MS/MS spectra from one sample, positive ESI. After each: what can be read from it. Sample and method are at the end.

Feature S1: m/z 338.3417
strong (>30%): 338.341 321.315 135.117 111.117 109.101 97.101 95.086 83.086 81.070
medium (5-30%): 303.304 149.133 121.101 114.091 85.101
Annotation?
Assigned ions: 111.117 C8H15+, 97.101 C7H13+, 83.086 C6H11+. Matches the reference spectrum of FA 22:1 amide: C22H43NO, ion [M+H]+. Class: fatty acid amide. Retention time: 523 s.

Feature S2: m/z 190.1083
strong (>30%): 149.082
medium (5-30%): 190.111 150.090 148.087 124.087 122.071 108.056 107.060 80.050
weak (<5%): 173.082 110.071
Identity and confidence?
Main product ions: 149.082 C7H9N4+, 148.087 C8H10N3+. Ion formula C9H12N5+; adduct and structure open. Retention time: 537 s.

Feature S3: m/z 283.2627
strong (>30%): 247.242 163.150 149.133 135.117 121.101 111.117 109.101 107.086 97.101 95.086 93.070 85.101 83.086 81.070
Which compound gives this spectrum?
[M+H]+ of C18H34O2. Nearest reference: FA 18:1; the fit is partial. Double-bond position and branching are not determined. (fatty acid). Retention time: 520 s.

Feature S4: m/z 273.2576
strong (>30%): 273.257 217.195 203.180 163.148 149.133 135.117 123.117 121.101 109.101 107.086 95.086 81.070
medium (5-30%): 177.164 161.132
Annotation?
Peaks explained: 163.148 C12H19+, 109.101 C8H13+, 95.086 C7H11+, 81.070 C6H9+. Ion formula C20H33+; adduct and structure open. Retention time: 531 s.

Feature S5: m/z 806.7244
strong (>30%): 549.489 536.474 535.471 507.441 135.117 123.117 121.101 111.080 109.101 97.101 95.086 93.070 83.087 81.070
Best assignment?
Fragment formulas: 535.471 C34H63O4+, 95.086 C7H11+, 81.070 C6H9+. Lipid: TG 47:2 (C50H92O6, [M+NH4]+). Only the total of carbons and double bonds is known. Retention time: 521 s.

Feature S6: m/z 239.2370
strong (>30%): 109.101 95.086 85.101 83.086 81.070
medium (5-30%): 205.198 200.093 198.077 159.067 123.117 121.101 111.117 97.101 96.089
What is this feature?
Assigned ions: 95.086 C7H11+, 85.101 C6H13+, 81.070 C6H9+. Ion formula C16H31O+; adduct and structure open. Likely class: Fatty Acyls. Retention time: 534 s.

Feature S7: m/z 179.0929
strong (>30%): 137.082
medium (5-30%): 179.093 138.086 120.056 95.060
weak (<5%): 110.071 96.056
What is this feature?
Assigned ions: 137.082 C6H9N4+, 120.056 C6H6N3+, 110.071 C5H8N3+, 96.056 C4H6N3+, 95.060 C5H7N2+. Ion formula C8H11N4O+; adduct and structure open. Retention time: 522 s.

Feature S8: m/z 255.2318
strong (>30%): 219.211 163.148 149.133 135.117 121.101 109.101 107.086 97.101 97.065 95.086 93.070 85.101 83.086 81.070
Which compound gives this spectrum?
Main product ions: 219.211 C16H27+, 109.101 C8H13+, 97.101 C7H13+, 95.086 C7H11+, 83.086 C6H11+, 81.070 C6H9+. Ion formula C16H31O2+; adduct and structure open. Likely class: Fatty Acyls. Retention time: 519 s.

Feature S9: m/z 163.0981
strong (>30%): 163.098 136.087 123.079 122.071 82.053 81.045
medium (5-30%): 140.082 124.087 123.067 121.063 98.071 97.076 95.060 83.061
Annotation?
Fragment formulas: 122.071 C6H8N3+, 81.045 C4H5N2+. Ion formula C8H11N4+; adduct and structure open. Retention time: 524 s.

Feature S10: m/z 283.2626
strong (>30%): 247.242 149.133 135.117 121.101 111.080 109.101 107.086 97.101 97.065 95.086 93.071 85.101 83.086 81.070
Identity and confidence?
Main product ions: 95.086 C7H11+, 83.086 C6H11+. Ion formula C18H35O2+; adduct and structure open. Retention time: 538 s.

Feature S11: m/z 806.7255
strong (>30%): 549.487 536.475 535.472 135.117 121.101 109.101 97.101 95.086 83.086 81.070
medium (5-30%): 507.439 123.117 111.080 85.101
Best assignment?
Peaks explained: 535.472 C34H63O4+, 95.086 C7H11+, 81.070 C6H9+. Lipid: TG 47:2 (C50H92O6, [M+NH4]+). Only the total of carbons and double bonds is known. Retention time: 513 s.

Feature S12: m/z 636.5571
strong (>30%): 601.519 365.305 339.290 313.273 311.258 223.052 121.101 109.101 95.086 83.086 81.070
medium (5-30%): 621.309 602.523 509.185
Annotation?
Fragment formulas: 365.305 C23H41O3+, 311.258 C19H35O3+, 81.070 C6H9+. Fragments are those of a diacylglycerol. Mass fits DG 36:3, C39H70O5, as [M+NH4]+. Retention time: 517 s.

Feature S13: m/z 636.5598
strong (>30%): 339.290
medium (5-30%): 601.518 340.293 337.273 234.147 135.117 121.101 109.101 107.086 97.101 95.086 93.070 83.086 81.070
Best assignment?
Assigned ions: 339.290 C21H39O3+, 95.086 C7H11+. [M+NH4]+ of DG 18:1_18:2, C39H70O5 (rule-based lipid annotation). Retention time: 528 s.

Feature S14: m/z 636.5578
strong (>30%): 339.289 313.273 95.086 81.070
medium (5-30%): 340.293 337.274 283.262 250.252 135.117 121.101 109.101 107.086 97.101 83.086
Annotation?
Peaks explained: 339.289 C21H39O3+, 95.086 C7H11+. Ion formula C39H74NO5+; adduct and structure open. Likely class: Glycerolipids. Retention time: 536 s.

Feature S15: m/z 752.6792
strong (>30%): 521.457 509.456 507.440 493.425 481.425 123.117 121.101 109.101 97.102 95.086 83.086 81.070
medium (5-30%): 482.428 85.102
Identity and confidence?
Fragment formulas: 509.456 C32H61O4+, 481.425 C30H57O4+, 109.101 C8H13+, 95.086 C7H11+, 83.086 C6H11+, 81.070 C6H9+. [M+NH4]+ of TG 43:1, C46H86O6 (rule-based lipid annotation). Only the total of carbons and double bonds is known. Retention time: 534 s.

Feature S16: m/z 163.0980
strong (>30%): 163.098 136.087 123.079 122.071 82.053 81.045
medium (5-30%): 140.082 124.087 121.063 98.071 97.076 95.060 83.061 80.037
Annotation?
Main product ions: 122.071 C6H8N3+, 81.045 C4H5N2+. Ion formula C8H11N4+; adduct and structure open. Retention time: 536 s.

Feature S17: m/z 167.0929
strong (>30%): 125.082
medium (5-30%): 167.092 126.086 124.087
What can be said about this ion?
Fragment formulas: 125.082 C5H9N4+, 124.087 C6H10N3+. Ion C7H11N4O+, likely [M+H]+ of C7H10N4O; structure open. Likely class: Organonitrogen compounds. Retention time: 530 s.
Chance of each structure for C7H10N4O [M+H]+: CC(=O)Nc1nc(C)nc(C)n1 (in silico): 0.06; CC(=O)Nc1nnc(C)c(C)n1 (in silico): 0.05; N-[6-(methylamino)pyrimidin-4-yl]acetamide, CNc1cc(NC(C)=O)ncn1: 0.04; none of these: 0.85

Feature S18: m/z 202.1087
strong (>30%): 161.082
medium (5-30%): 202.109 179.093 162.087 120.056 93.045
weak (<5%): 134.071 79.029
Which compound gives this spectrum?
Fragments: 161.082 C8H9N4+, 134.071 C7H8N3+, 120.056 C6H6N3+, 93.045 C5H5N2+, 79.029 C4H3N2+. Ion formula C10H12N5+; adduct and structure open. Retention time: 536 s.

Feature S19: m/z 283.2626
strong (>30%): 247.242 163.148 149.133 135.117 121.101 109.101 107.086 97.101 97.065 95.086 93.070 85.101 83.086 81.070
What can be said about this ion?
Main product ions: 83.086 C6H11+, 81.070 C6H9+. [M+H]+ of C18H34O2. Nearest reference: FA 18:1; the fit is partial. Compound class: fatty acid. May be an in-source fragment of S14. Retention time: 532 s.

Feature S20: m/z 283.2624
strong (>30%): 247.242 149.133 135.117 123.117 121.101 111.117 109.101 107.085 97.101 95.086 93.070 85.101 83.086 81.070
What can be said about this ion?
Main product ions: 97.101 C7H13+, 95.086 C7H11+, 83.086 C6H11+. Tentative: FA 18:1 (C18H34O2, [M+H]+). The chain is known only by its carbons and double bonds. (fatty acid). Retention time: 513 s.

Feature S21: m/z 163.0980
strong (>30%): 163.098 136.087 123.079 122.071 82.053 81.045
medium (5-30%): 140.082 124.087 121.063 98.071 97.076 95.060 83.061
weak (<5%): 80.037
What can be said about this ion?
Peaks explained: 136.087 C7H10N3+, 122.071 C6H8N3+, 81.045 C4H5N2+. Ion formula C8H11N4+; adduct and structure open. Retention time: 530 s.

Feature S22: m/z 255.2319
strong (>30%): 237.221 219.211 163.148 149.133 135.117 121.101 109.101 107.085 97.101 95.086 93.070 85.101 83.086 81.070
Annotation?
Fragment formulas: 219.211 C16H27+, 107.085 C8H11+, 97.101 C7H13+, 95.086 C7H11+, 83.086 C6H11+, 81.070 C6H9+. Ion formula C16H31O2+; adduct and structure open. Likely class: Fatty Acyls. Retention time: 537 s.

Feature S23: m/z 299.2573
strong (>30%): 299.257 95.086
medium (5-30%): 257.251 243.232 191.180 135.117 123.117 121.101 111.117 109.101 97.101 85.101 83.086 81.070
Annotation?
Main product ions: 109.101 C8H13+, 97.101 C7H13+, 95.086 C7H11+, 85.101 C6H13+, 83.086 C6H11+, 81.070 C6H9+. Best ion formula, uncertain: C18H35O3+. Retention time: 539 s.

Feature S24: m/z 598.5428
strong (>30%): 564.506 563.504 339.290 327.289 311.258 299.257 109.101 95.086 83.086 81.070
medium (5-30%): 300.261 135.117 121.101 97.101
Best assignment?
Fragments: 339.290 C21H39O3+, 299.257 C18H35O3+. Fragments are those of a diacylglycerol. Mass fits DG 33:1, C36H68O5, as [M+NH4]+. Sum composition; the individual chains are not resolved. Retention time: 528 s.

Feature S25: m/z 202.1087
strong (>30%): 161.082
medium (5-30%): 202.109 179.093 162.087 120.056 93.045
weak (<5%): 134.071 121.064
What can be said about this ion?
Main product ions: 161.082 C8H9N4+, 120.056 C6H6N3+, 93.045 C5H5N2+. Ion formula C10H12N5+; adduct and structure open. Retention time: 525 s.

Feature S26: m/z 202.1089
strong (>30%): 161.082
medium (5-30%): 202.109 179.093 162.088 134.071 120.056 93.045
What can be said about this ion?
Assigned ions: 161.082 C8H9N4+, 134.071 C7H8N3+, 120.056 C6H6N3+, 93.045 C5H5N2+. Ion formula C10H12N5+; adduct and structure open. Retention time: 518 s.

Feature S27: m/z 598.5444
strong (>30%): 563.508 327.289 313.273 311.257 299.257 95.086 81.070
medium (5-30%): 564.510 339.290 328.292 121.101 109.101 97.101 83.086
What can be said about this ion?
Ion C36H72NO5+, likely [M+NH4]+ of C36H68O5; structure open. Likely class: Glycerolipids. Retention time: 534 s.

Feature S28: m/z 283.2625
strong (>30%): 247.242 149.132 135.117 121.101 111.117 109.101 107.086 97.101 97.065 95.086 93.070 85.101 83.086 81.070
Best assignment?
Fragment formulas: 97.101 C7H13+, 95.086 C7H11+, 83.086 C6H11+, 81.070 C6H9+. [M+H]+ of C18H34O2. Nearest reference: FA 18:1; the fit is partial. Class: fatty acid. Retention time: 526 s.

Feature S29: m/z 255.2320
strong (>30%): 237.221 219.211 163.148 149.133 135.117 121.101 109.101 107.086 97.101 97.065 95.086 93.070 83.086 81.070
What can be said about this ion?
Fragments: 219.211 C16H27+, 83.086 C6H11+. Ion formula C16H31O2+; adduct and structure open. Likely class: Fatty Acyls. Retention time: 525 s.

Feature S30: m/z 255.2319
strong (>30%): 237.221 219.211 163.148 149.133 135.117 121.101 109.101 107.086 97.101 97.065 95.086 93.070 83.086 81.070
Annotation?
Fragment formulas: 219.211 C16H27+, 97.101 C7H13+, 95.086 C7H11+, 83.086 C6H11+. Ion formula C16H31O2+; adduct and structure open. Likely class: Fatty Acyls. Retention time: 531 s.

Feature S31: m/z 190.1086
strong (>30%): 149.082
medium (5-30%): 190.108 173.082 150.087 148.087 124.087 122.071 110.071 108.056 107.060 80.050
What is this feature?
Ion formula C9H12N5+; adduct and structure open. Retention time: 525 s.

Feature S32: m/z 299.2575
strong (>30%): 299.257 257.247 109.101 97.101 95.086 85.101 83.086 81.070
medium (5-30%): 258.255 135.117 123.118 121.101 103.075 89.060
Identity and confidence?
Fragment formulas: 257.247 C16H33O2+, 95.086 C7H11+. Best ion formula, uncertain: C18H35O3+. Retention time: 533 s.

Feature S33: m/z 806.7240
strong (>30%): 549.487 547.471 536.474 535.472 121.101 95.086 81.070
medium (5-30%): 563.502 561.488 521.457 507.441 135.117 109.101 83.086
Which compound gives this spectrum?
Fragment formulas: 535.472 C34H63O4+, 95.086 C7H11+. Level 3: TG 47:2 | C50H92O6 | [M+NH4]+. Sum composition; the individual chains are not resolved. Retention time: 533 s.

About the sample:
Organisms in the study include: Homo sapiens, Propionibacterium acnes
Acquired on: Q Exactive
Preparation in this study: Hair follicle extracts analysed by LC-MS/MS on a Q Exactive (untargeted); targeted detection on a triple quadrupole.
Title: hair follicles propimycin detection
Keywords: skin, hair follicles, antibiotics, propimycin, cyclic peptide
